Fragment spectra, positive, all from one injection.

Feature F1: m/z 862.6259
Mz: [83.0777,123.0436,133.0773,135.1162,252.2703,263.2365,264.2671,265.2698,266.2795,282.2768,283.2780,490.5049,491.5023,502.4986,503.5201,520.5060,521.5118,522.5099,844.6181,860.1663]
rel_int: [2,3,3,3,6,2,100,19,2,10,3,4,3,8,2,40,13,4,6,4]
ann: [null,null,null,null,null,null,"C18H34N+",null,null,null,null,null,null,"C34H64NO+",null,"C34H66NO2+",null,null,null,null]
Call: Likely formula C46H87NO13 ([M+H]+, ion C46H88NO13+). Likely class: Sphingolipids. tR 13.6 min.

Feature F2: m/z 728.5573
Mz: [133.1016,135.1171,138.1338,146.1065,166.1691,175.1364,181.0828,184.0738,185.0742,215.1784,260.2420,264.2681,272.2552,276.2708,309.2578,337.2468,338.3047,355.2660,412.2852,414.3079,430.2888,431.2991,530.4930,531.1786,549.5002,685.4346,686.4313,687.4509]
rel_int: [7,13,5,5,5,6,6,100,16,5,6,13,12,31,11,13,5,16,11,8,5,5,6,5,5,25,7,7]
ann: ["C10H13+","C10H15+",null,null,null,null,null,null,null,"C16H23+",null,"C18H34N+",null,null,"C23H33+",null,"C21H40NO2+",null,null,null,null,null,"C35H64NO2+ (loss of C6H15O5P)",null,null,null,null,null]
Call: Level 4: C41H79NO7P+. tR 13.8 min.

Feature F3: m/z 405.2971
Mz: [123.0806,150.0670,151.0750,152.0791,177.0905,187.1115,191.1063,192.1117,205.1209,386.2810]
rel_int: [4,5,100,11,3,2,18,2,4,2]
ann: [null,null,"C9H11O2+",null,null,null,"C12H15O2+",null,null,null]
Call: Ion formula C25H41O4+; adduct and structure open. tR 10.0 min.

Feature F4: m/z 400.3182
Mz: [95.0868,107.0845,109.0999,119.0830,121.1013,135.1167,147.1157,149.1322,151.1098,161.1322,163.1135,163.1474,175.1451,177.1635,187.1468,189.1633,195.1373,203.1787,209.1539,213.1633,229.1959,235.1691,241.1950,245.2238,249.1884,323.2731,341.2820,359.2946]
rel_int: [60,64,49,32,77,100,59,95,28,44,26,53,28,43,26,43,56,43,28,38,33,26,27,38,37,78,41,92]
ann: [null,"C8H11+","C8H13+",null,"C9H13+","C10H15+","C11H15+","C11H17+",null,"C12H17+",null,"C12H19+",null,"C13H21+","C14H19+","C14H21+","C12H19O2+","C15H23+ (loss of C11H19NO2)","C13H21O2+ (loss of C13H21N)","C16H21+ (loss of C10H21NO2)",null,"C15H23O2+ (loss of C11H19N)","C18H25+ (loss of C8H17NO2)",null,null,"C24H35+ (loss of C2H7NO2)","C24H37O+ (loss of C2H5NO)","C24H39O2+ (loss of C2H3N)"]
Call: Ion formula C26H42NO2+; adduct and structure open. Likely class: Steroids and steroid derivatives. tR 8.4 min.

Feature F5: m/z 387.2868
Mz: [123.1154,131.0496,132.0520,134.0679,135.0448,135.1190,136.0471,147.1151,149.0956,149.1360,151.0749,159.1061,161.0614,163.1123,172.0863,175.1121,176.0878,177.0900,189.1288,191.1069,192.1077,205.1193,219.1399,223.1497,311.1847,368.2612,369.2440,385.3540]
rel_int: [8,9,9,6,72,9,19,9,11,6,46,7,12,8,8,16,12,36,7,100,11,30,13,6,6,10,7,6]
ann: [null,"C9H7O+",null,null,null,null,null,null,"C10H13O+",null,"C9H11O2+",null,null,null,null,"C12H15O+",null,"C11H13O2+",null,"C12H15O2+ (loss of C13H24O)",null,null,null,null,null,null,null,null]
Call: Ion formula C25H39O3+; adduct and structure open. Another ion of the same compound would help confirm this. tR 10.1 min.

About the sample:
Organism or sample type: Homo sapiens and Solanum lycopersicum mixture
Instrument: maXis
Study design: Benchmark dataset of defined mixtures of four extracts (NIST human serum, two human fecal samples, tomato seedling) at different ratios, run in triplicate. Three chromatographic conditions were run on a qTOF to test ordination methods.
Serum percent: 20
Material: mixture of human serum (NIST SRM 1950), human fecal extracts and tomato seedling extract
Extract: 70/30 methanol/water, SPE Oasis HLB
Dataset: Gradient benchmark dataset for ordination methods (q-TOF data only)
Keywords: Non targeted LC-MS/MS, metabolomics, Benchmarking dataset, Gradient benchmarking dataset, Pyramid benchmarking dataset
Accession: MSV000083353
